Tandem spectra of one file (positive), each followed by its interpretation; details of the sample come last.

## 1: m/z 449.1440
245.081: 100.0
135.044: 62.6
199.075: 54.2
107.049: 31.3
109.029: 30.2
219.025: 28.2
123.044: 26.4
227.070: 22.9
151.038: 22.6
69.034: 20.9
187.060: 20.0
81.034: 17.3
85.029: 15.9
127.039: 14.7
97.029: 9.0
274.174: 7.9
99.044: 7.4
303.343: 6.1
Likely formula C22H24O10 ([M+H]+, ion C22H25O10+). Class: Stilbenes. Estimated probability 0.98. Retention 3.1 min.
Peaks: 245.081 = C14H13O4+; 199.075 = C13H11O2+; 187.060 = C8H11O5+; 151.038 = C8H7O3+; 135.044 = C8H7O2+; 127.039 = C6H7O3+; 123.044 = C7H7O2+; 109.029 = C6H5O2+; 107.049 = C7H7O+; 99.044 = C5H7O2+; 97.029 = C5H5O2+; 85.029 = C4H5O2+; 81.034 = C5H5O+; 69.034 = C4H5O+
Ranked candidates for C22H24O10 [M+H]+: CC(=O)OCC1OC(Oc2c(O)cc(O)cc2C=Cc2ccc(O)cc2)C(O)C(O)C1O 14%; CC(=O)COC1OC(Oc2c(O)cc(O)cc2C=Cc2ccc(O)cc2)C(O)C(O)C1O 4%; CC(=O)OCC1OC(Oc2cc(O)cc(C3OC3c3ccc(O)cc3)c2)C(O)C(O)C1O (in silico) 3%; none of these 79%

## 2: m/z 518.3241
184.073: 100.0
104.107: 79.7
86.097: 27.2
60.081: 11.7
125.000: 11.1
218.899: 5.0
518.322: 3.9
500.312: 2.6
LPC 18:3, C26H48NO7P, [M+H]+; lysophosphatidylcholine by its class-specific fragments. Retention 5.0 min.
Peaks: 518.322 = C26H49NO7P+ (precursor); 184.073 = C5H15NO4P+; 125.000 = C2H6O4P+; 104.107 = C5H14NO+; 86.097 = C5H12N+; 60.081 = C3H10N+

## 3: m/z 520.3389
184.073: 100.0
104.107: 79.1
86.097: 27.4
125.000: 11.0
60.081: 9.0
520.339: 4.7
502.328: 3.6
Fragments are those of a lysophosphatidylcholine. Mass fits LPC 18:2, C26H50NO7P, as [M+H]+. Retention 5.2 min.
Peaks: 520.339 = C26H51NO7P+ (precursor); 184.073 = C5H15NO4P+; 125.000 = C2H6O4P+; 104.107 = C5H14NO+; 86.097 = C5H12N+; 60.081 = C3H10N+

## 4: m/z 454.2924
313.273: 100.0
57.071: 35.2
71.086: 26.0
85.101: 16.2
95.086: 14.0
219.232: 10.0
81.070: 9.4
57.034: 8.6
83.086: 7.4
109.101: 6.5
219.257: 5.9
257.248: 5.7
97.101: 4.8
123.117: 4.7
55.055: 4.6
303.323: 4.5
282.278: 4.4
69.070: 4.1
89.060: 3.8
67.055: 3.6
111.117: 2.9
Lipid: LPE 16:0 (C21H44NO7P, [M+H]+). Retention 5.3 min.
Peaks: 257.248 = C16H33O2+; 123.117 = C9H15+; 109.101 = C8H13+; 97.101 = C7H13+; 95.086 = C7H11+; 85.101 = C6H13+; 83.086 = C6H11+; 81.070 = C6H9+; 71.086 = C5H11+; 69.070 = C5H9+; 57.071 = C4H9+; 57.034 = C3H5O+; 55.055 = C4H7+

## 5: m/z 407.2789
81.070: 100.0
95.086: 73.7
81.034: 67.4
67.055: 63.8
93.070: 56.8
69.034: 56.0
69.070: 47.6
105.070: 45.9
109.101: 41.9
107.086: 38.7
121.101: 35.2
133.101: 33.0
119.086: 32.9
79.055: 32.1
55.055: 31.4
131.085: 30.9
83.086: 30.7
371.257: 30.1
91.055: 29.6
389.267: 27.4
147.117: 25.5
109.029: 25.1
Composition C24H39O5+; not identified further. Estimated probability 1.00. Retention 5.3 min.
Peaks: 147.117 = C11H15+; 133.101 = C10H13+; 131.085 = C10H11+; 121.101 = C9H13+; 119.086 = C9H11+; 109.101 = C8H13+; 109.029 = C6H5O2+; 107.086 = C8H11+; 105.070 = C8H9+; 95.086 = C7H11+; 93.070 = C7H9+; 91.055 = C7H7+; 83.086 = C6H11+; 81.070 = C6H9+; 81.034 = C5H5O+; 79.055 = C6H7+; 69.070 = C5H9+; 69.034 = C4H5O+; 67.055 = C5H7+; 55.055 = C4H7+

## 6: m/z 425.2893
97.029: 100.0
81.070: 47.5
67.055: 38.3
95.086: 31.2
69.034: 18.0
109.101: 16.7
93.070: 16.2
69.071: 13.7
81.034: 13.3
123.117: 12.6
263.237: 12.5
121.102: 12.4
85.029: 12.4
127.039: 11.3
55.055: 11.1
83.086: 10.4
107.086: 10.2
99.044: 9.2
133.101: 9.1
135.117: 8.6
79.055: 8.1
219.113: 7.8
Composition C24H41O6+; not identified further. Estimated probability 1.00. Retention 5.3 min.
Peaks: 263.237 = C18H31O+; 135.117 = C10H15+; 133.101 = C10H13+; 127.039 = C6H7O3+; 123.117 = C9H15+; 121.102 = C9H13+; 109.101 = C8H13+; 107.086 = C8H11+; 99.044 = C5H7O2+; 97.029 = C5H5O2+; 95.086 = C7H11+; 93.070 = C7H9+; 85.029 = C4H5O2+; 83.086 = C6H11+; 81.070 = C6H9+; 81.034 = C5H5O+; 79.055 = C6H7+; 69.071 = C5H9+; 69.034 = C4H5O+; 67.055 = C5H7+; 55.055 = C4H7+

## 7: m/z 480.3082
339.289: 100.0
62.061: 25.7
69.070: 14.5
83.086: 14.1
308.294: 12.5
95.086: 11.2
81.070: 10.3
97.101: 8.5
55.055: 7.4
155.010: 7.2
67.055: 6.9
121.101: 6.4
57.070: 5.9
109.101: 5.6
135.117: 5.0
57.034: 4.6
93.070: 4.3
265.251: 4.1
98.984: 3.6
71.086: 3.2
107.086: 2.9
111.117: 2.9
Lipid: LPE 18:1 (C23H46NO7P, [M+H]+). Retention 5.4 min.
Peaks: 155.010 = C3H8O5P+; 135.117 = C10H15+; 121.101 = C9H13+; 109.101 = C8H13+; 97.101 = C7H13+; 95.086 = C7H11+; 93.070 = C7H9+; 83.086 = C6H11+; 81.070 = C6H9+; 69.070 = C5H9+; 67.055 = C5H7+; 62.061 = C2H8NO+; 57.070 = C4H9+; 57.034 = C3H5O+; 55.055 = C4H7+

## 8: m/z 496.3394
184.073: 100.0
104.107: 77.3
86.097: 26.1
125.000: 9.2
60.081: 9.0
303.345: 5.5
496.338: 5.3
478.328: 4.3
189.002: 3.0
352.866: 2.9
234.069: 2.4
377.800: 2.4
[M+H]+ of LPC 16:0, C24H50NO7P (rule-based lipid annotation). Retention 5.4 min.
Peaks: 496.338 = C24H51NO7P+ (precursor); 184.073 = C5H15NO4P+; 125.000 = C2H6O4P+; 104.107 = C5H14NO+; 86.097 = C5H12N+; 60.081 = C3H10N+

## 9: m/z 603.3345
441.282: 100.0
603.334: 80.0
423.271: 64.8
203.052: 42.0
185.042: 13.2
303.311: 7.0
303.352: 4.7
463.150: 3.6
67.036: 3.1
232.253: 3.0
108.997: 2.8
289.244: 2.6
Likely formula C28H52O12 ([M+Na]+, ion C28H52NaO12+). Estimated probability 0.95. Retention 5.4 min.
Peaks: 603.334 = C28H52NaO12+ (precursor); 441.282 = C22H42NaO7+; 203.052 = C6H12NaO6+; 185.042 = C6H10NaO5+

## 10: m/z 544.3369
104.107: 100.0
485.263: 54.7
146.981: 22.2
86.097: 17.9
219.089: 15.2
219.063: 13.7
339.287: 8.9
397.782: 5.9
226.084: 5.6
LPC 18:1, C26H52NO7P, [M+Na]+ (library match). Double-bond position and branching are not determined. Compound class: lysophosphatidylcholine. Retention 5.4 min.
Peaks: 339.287 = C19H40NaO3+; 146.981 = C2H5NaO4P+; 104.107 = C5H14NO+; 86.097 = C5H12N+

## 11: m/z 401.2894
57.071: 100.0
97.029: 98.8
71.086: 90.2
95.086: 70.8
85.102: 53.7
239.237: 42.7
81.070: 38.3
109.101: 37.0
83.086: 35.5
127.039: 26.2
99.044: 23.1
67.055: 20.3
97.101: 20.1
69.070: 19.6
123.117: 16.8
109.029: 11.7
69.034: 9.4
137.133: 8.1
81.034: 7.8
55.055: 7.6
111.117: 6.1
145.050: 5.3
Composition C22H41O6+; not identified further. Estimated probability 1.00. Retention 5.4 min.
Peaks: 239.237 = C16H31O+; 145.050 = C6H9O4+; 137.133 = C10H17+; 127.039 = C6H7O3+; 123.117 = C9H15+; 111.117 = C8H15+; 109.101 = C8H13+; 109.029 = C6H5O2+; 99.044 = C5H7O2+; 97.101 = C7H13+; 97.029 = C5H5O2+; 95.086 = C7H11+; 85.102 = C6H13+; 83.086 = C6H11+; 81.070 = C6H9+; 81.034 = C5H5O+; 71.086 = C5H11+; 69.070 = C5H9+; 69.034 = C4H5O+; 67.055 = C5H7+; 57.071 = C4H9+; 55.055 = C4H7+

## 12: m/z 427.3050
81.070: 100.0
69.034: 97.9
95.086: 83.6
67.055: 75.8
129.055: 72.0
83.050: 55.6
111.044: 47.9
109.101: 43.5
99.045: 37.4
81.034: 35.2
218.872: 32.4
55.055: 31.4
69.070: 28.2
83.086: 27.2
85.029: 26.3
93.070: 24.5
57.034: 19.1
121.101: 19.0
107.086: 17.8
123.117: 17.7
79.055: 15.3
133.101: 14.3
Composition C24H43O6+; not identified further. Estimated probability 0.93. Retention 5.4 min.
Peaks: 133.101 = C10H13+; 129.055 = C6H9O3+; 123.117 = C9H15+; 121.101 = C9H13+; 111.044 = C6H7O2+; 109.101 = C8H13+; 107.086 = C8H11+; 99.045 = C5H7O2+; 95.086 = C7H11+; 93.070 = C7H9+; 85.029 = C4H5O2+; 83.086 = C6H11+; 83.050 = C5H7O+; 81.070 = C6H9+; 81.034 = C5H5O+; 79.055 = C6H7+; 69.070 = C5H9+; 69.034 = C4H5O+; 67.055 = C5H7+; 57.034 = C3H5O+; 55.055 = C4H7+
Ranked candidates for C24H42O6 [M+H]+: CCCCCC=CCC=CCCCCCCCC(=O)OCC(O)C1OCC(O)C1O 13%; CCCCCC=CCC=CCCCCCCCC(=O)OC(CO)C1OCC(O)C1O 4%; none of these 83%

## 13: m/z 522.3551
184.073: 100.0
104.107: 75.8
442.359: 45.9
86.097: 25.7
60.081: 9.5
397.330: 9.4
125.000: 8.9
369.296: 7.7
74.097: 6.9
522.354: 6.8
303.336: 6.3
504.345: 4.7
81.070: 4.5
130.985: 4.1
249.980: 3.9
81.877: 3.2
Level 3: LPC 18:1 | C26H52NO7P | [M+H]+. Retention 5.5 min.
Peaks: 522.354 = C26H53NO7P+ (precursor); 504.345 = C26H51NO6P+; 184.073 = C5H15NO4P+; 125.000 = C2H6O4P+; 104.107 = C5H14NO+; 86.097 = C5H12N+; 81.070 = C6H9+; 74.097 = C4H12N+; 60.081 = C3H10N+

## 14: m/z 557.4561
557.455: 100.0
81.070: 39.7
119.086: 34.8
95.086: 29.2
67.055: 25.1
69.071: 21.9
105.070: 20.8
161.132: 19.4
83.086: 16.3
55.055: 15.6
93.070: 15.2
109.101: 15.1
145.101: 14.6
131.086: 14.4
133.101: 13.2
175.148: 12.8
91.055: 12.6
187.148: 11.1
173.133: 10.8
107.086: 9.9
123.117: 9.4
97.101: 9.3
Composition C36H61O4+; not identified further. Class: Fatty Acyls. Estimated probability 1.00. Retention 5.5 min.
Peaks: 557.455 = C36H61O4+ (precursor); 187.148 = C14H19+; 175.148 = C13H19+; 173.133 = C13H17+; 161.132 = C12H17+; 145.101 = C11H13+; 133.101 = C10H13+; 131.086 = C10H11+; 123.117 = C9H15+; 119.086 = C9H11+; 109.101 = C8H13+; 107.086 = C8H11+; 105.070 = C8H9+; 97.101 = C7H13+; 95.086 = C7H11+; 93.070 = C7H9+; 91.055 = C7H7+; 83.086 = C6H11+; 81.070 = C6H9+; 69.071 = C5H9+; 67.055 = C5H7+; 55.055 = C4H7+

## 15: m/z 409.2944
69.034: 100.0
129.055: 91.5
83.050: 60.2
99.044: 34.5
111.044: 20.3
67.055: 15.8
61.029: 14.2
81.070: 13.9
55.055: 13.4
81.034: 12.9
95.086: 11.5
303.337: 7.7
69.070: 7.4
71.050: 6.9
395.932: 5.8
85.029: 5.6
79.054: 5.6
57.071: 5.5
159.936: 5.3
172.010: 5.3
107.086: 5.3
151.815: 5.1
C24H41O5+ fits the precursor and fragments; [M+H]+ of C24H40O5. Structure not assigned. Retention 5.5 min.
Peaks: 129.055 = C6H9O3+; 111.044 = C6H7O2+; 107.086 = C8H11+; 99.044 = C5H7O2+; 95.086 = C7H11+; 85.029 = C4H5O2+; 83.050 = C5H7O+; 81.070 = C6H9+; 81.034 = C5H5O+; 79.054 = C6H7+; 71.050 = C4H7O+; 69.070 = C5H9+; 69.034 = C4H5O+; 67.055 = C5H7+; 61.029 = C2H5O2+; 57.071 = C4H9+; 55.055 = C4H7+

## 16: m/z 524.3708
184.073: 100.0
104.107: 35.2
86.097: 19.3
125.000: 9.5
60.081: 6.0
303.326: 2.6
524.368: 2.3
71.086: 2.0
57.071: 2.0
Level 3: LPC 18:0 | C26H54NO7P | [M+H]+. Retention 5.6 min.
Peaks: 524.368 = C26H55NO7P+ (precursor); 184.073 = C5H15NO4P+; 125.000 = C2H6O4P+; 104.107 = C5H14NO+; 86.097 = C5H12N+; 60.081 = C3H10N+

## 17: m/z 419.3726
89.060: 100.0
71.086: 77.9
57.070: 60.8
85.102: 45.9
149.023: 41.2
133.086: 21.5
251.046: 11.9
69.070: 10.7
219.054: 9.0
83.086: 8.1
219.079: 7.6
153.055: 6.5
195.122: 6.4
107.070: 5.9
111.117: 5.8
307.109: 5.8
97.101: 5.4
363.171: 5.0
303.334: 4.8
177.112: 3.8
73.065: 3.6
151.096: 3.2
Likely formula C24H50O5 ([M+H]+, ion C24H51O5+). Class: Organooxygen compounds. Estimated probability 0.95. Retention 5.6 min.
Peaks: 111.117 = C8H15+; 107.070 = C4H11O3+; 97.101 = C7H13+; 85.102 = C6H13+; 83.086 = C6H11+; 71.086 = C5H11+; 69.070 = C5H9+; 57.070 = C4H9+
Ranked candidates for C24H50O5 [M+H]+: 2-[2-[2-(2-hexadecoxyethoxy)ethoxy]ethoxy]ethanol, CCCCCCCCCCCCCCCCOCCOCCOCCOCCO 49%; none of these 51%

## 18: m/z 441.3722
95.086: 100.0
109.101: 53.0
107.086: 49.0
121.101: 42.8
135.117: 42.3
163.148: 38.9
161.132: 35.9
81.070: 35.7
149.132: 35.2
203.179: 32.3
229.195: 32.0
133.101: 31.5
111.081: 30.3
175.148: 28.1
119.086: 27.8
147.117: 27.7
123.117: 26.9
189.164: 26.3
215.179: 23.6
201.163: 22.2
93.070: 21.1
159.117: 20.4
Composition C30H49O2+; not identified further. Class: Prenol lipids. Estimated probability 1.00. Retention 5.8 min.
Peaks: 229.195 = C17H25+; 215.179 = C16H23+; 203.179 = C15H23+; 201.163 = C15H21+; 189.164 = C14H21+; 175.148 = C13H19+; 163.148 = C12H19+; 161.132 = C12H17+; 159.117 = C12H15+; 149.132 = C11H17+; 147.117 = C11H15+; 135.117 = C10H15+; 133.101 = C10H13+; 123.117 = C9H15+; 121.101 = C9H13+; 119.086 = C9H11+; 111.081 = C7H11O+; 109.101 = C8H13+; 107.086 = C8H11+; 95.086 = C7H11+; 93.070 = C7H9+; 81.070 = C6H9+

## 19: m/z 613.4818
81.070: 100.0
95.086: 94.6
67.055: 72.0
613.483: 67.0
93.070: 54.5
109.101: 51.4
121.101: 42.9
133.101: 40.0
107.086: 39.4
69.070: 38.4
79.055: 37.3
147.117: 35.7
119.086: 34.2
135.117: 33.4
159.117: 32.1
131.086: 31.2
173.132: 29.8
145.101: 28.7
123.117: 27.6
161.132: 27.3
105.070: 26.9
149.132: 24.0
Composition C39H65O5+; not identified further. Class: Glycerolipids. Estimated probability 1.00. Retention 6.2 min.
Peaks: 613.483 = C39H65O5+ (precursor); 173.132 = C13H17+; 161.132 = C12H17+; 159.117 = C12H15+; 149.132 = C11H17+; 147.117 = C11H15+; 145.101 = C11H13+; 135.117 = C10H15+; 133.101 = C10H13+; 131.086 = C10H11+; 123.117 = C9H15+; 121.101 = C9H13+; 119.086 = C9H11+; 109.101 = C8H13+; 107.086 = C8H11+; 105.070 = C8H9+; 95.086 = C7H11+; 93.070 = C7H9+; 81.070 = C6H9+; 79.055 = C6H7+; 69.070 = C5H9+; 67.055 = C5H7+

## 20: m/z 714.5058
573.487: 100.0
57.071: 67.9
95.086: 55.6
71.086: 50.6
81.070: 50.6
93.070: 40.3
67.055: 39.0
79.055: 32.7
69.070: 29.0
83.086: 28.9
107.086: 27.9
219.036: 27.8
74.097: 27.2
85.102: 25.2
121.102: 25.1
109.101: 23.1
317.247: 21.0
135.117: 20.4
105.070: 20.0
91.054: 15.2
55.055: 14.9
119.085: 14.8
Lipid: PE 34:3 (C39H72NO8P, [M+H]+). Retention 6.3 min.
Peaks: 135.117 = C10H15+; 121.102 = C9H13+; 119.085 = C9H11+; 109.101 = C8H13+; 107.086 = C8H11+; 105.070 = C8H9+; 95.086 = C7H11+; 93.070 = C7H9+; 91.054 = C7H7+; 85.102 = C6H13+; 83.086 = C6H11+; 81.070 = C6H9+; 79.055 = C6H7+; 74.097 = C4H12N+; 71.086 = C5H11+; 69.070 = C5H9+; 67.055 = C5H7+; 57.071 = C4H9+; 55.055 = C4H7+

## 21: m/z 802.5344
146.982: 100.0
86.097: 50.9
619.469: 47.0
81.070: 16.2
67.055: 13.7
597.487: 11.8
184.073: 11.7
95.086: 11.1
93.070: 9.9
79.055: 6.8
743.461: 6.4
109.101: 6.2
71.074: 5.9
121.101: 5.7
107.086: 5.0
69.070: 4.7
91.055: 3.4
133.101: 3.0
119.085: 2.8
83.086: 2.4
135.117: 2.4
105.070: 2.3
Lipid PC 36:5 (C44H78NO8P, [M+Na]+); chains and positions are not fixed. Estimated probability 0.93. Retention 6.5 min.
Peaks: 619.469 = C32H69NaO7P+; 146.982 = C2H5NaO4P+; 121.101 = C9H13+; 109.101 = C8H13+; 107.086 = C8H11+; 95.086 = C7H11+; 93.070 = C7H9+; 86.097 = C5H12N+; 81.070 = C6H9+; 79.055 = C6H7+; 69.070 = C5H9+; 67.055 = C5H7+

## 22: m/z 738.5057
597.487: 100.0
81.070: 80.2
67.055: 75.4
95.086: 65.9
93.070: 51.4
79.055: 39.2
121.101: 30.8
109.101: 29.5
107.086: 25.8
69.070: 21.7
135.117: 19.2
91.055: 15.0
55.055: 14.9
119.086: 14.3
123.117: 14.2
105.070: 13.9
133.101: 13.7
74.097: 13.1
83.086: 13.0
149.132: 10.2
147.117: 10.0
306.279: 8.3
Level 3: PE 36:5 | C41H72NO8P | [M+H]+. Retention 6.6 min.
Peaks: 149.132 = C11H17+; 147.117 = C11H15+; 135.117 = C10H15+; 133.101 = C10H13+; 123.117 = C9H15+; 121.101 = C9H13+; 119.086 = C9H11+; 109.101 = C8H13+; 107.086 = C8H11+; 105.070 = C8H9+; 95.086 = C7H11+; 93.070 = C7H9+; 91.055 = C7H7+; 83.086 = C6H11+; 81.070 = C6H9+; 79.055 = C6H7+; 74.097 = C4H12N+; 69.070 = C5H9+; 67.055 = C5H7+; 55.055 = C4H7+

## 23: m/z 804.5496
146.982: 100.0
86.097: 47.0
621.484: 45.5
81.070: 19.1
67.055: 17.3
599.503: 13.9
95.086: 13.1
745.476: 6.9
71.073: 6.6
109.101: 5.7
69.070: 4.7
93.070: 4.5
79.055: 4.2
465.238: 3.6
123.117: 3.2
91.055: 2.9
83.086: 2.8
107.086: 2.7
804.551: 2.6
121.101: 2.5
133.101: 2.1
Likely formula C44H80NO8P ([M+Na]+, ion C44H80NNaO8P+). Class: Glycerophospholipids. Estimated probability 0.95. Retention 6.7 min.
Peaks: 804.551 = C44H80NNaO8P+ (precursor); 599.503 = C37H68NaO4+; 146.982 = C2H5NaO4P+; 109.101 = C8H13+; 95.086 = C7H11+; 93.070 = C7H9+; 86.097 = C5H12N+; 81.070 = C6H9+; 79.055 = C6H7+; 69.070 = C5H9+; 67.055 = C5H7+

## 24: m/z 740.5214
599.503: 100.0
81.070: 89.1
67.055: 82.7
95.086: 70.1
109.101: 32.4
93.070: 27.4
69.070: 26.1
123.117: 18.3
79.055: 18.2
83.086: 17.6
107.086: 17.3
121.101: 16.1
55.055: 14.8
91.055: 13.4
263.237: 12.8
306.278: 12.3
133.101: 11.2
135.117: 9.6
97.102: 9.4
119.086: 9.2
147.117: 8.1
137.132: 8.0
Lipid: PE 36:4 (C41H74NO8P, [M+H]+). Retention 6.9 min.
Peaks: 147.117 = C11H15+; 137.132 = C10H17+; 135.117 = C10H15+; 133.101 = C10H13+; 123.117 = C9H15+; 121.101 = C9H13+; 119.086 = C9H11+; 109.101 = C8H13+; 107.086 = C8H11+; 97.102 = C7H13+; 95.086 = C7H11+; 93.070 = C7H9+; 91.055 = C7H7+; 83.086 = C6H11+; 81.070 = C6H9+; 79.055 = C6H7+; 69.070 = C5H9+; 67.055 = C5H7+; 55.055 = C4H7+

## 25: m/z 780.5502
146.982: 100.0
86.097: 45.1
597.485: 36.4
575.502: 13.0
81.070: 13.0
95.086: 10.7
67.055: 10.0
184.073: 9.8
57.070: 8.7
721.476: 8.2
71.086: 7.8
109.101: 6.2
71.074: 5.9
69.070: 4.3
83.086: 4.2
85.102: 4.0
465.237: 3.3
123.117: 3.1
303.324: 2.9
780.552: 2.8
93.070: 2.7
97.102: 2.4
Likely formula C42H80NO8P ([M+Na]+, ion C42H80NNaO8P+). Class: Glycerophospholipids. Estimated probability 0.96. Retention 7.3 min.
Peaks: 780.552 = C42H80NNaO8P+ (precursor); 575.502 = C35H68NaO4+; 146.982 = C2H5NaO4P+; 109.101 = C8H13+; 95.086 = C7H11+; 86.097 = C5H12N+; 85.102 = C6H13+; 83.086 = C6H11+; 81.070 = C6H9+; 71.086 = C5H11+; 69.070 = C5H9+; 67.055 = C5H7+; 57.070 = C4H9+

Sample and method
MS platform: Q Exactive HF
Study design: Non-targeted metabolomics of extracts from Streptomyces isolates, intended for natural product discovery in a teaching class. Extracts of several isolates are compared with a media blank and a QC mix.
Method: high mass range acquisition
Run type: medium control
Study: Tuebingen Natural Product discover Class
